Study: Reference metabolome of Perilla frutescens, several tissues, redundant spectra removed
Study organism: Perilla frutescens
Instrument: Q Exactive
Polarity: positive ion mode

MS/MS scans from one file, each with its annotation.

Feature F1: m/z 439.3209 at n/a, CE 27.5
81.0707 23 C6H9+
83.0498 35
93.0706 23 C7H9+
95.0861 43 C7H11+
105.0703 28 C8H9+
107.0861 44 C8H11+
109.1016 24 C8H13+
119.0859 30 C9H11+
121.1015 23 C9H13+
133.1015 25 C10H13+
135.0805 31 C9H11O+
145.1012 21 C11H13+
159.1172 32 C12H15+
173.1324 20 C13H17+
203.1433 33 C14H19O+
219.1383 37
421.3103 35 C29H41O2+ (loss of H2O)
439.3209 100 C29H43O3+ (precursor)
Annotation?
Level 3: related to the [M+H-H2O]+ ion of enoxolone, CC1(C(=O)O)CCC2(C)CCC3(C)C(=CC(=O)C4C5(C)CCC(O)C(C)(C)C5CCC43C)C2C1, with -CH2 (-14.0157 Da). That gives C29H43O3+. The scaffold is a hypothesis.

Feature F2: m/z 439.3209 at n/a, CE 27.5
81.0706 29 C6H9+
83.0498 46
93.0704 25 C7H9+
95.0861 44 C7H11+
105.0704 44 C8H9+
107.0860 57 C8H11+
109.1014 22 C8H13+
119.0858 34 C9H11+
133.1012 29 C10H13+
135.0806 27 C9H11O+
145.1014 28 C11H13+
147.1170 25 C11H15+
159.1172 31 C12H15+
173.1325 24 C13H17+
203.1434 37 C14H19O+
219.1381 48
421.3100 33 C29H41O2+ (loss of H2O)
439.3213 100 C29H43O3+ (precursor)
Annotation?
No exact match. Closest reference: enoxolone, CC1(C(=O)O)CCC2(C)CCC3(C)C(=CC(=O)C4C5(C)CCC(O)C(C)(C)C5CCC43C)C2C1 ([M+H-H2O]+ 453.3363), shifted by -14.0157 (-CH2). That gives C29H43O3+. Treat the relationship as a lead only.

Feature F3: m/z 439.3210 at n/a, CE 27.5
81.0706 35 C6H9+
91.0549 24 C7H7+
93.0704 38 C7H9+
95.0861 50 C7H11+
105.0703 40 C8H9+
107.0860 56 C8H11+
109.1016 42 C8H13+
119.0859 47 C9H11+
121.1015 42 C9H13+
131.0858 26 C10H11+
133.1014 47 C10H13+
135.1171 29 C10H15+
145.1015 35 C11H13+
159.1170 38 C12H15+
173.1327 24 C13H17+
201.1275 30
421.3100 39 C29H41O2+ (loss of H2O)
439.3209 100 C29H43O3+ (precursor)
Annotation?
Level 3: related to the [M+H-H2O]+ ion of enoxolone, CC1(C(=O)O)CCC2(C)CCC3(C)C(=CC(=O)C4C5(C)CCC(O)C(C)(C)C5CCC43C)C2C1, with -CH2 (-14.0157 Da). Ion formula C29H43O3+. The scaffold is a hypothesis.

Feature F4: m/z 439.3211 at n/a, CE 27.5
81.0707 6 C6H9+
93.0706 5 C7H9+
95.0861 7 C7H11+
105.0703 7 C8H9+
107.0860 10 C8H11+
109.1017 6 C8H13+
119.0860 8 C9H11+
121.1015 7 C9H13+
131.0857 5 C10H11+
133.1014 7 C10H13+
145.1013 8 C11H13+
159.1169 6 C12H15+
173.0965 8 C12H13O+
187.1484 5 C14H19+
201.1275 9 C14H17O+
203.1434 5 C14H19O+
215.1436 8 C15H19O+
439.3206 100 C29H43O3+ (precursor)
What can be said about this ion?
The ion is C29H43O3+.

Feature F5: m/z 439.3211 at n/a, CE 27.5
81.0707 25 C6H9+
93.0705 26 C7H9+
95.0861 56 C7H11+
105.0703 34 C8H9+
107.0860 46 C8H11+
109.1015 26 C8H13+
119.0859 62 C9H11+
121.1015 30 C9H13+
133.1015 37 C10H13+
145.1014 25 C11H13+
147.0805 44 C10H11O+
161.0962 49 C11H13O+
189.1276 60 C13H17O+
189.1637 29 C14H21+
203.1435 55 C14H19O+
203.1797 29 C15H23+
393.3159 45 C28H41O+ (loss of CH2O2)
439.3207 100 C29H43O3+ (precursor)
Best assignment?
The ion is C29H43O3+.
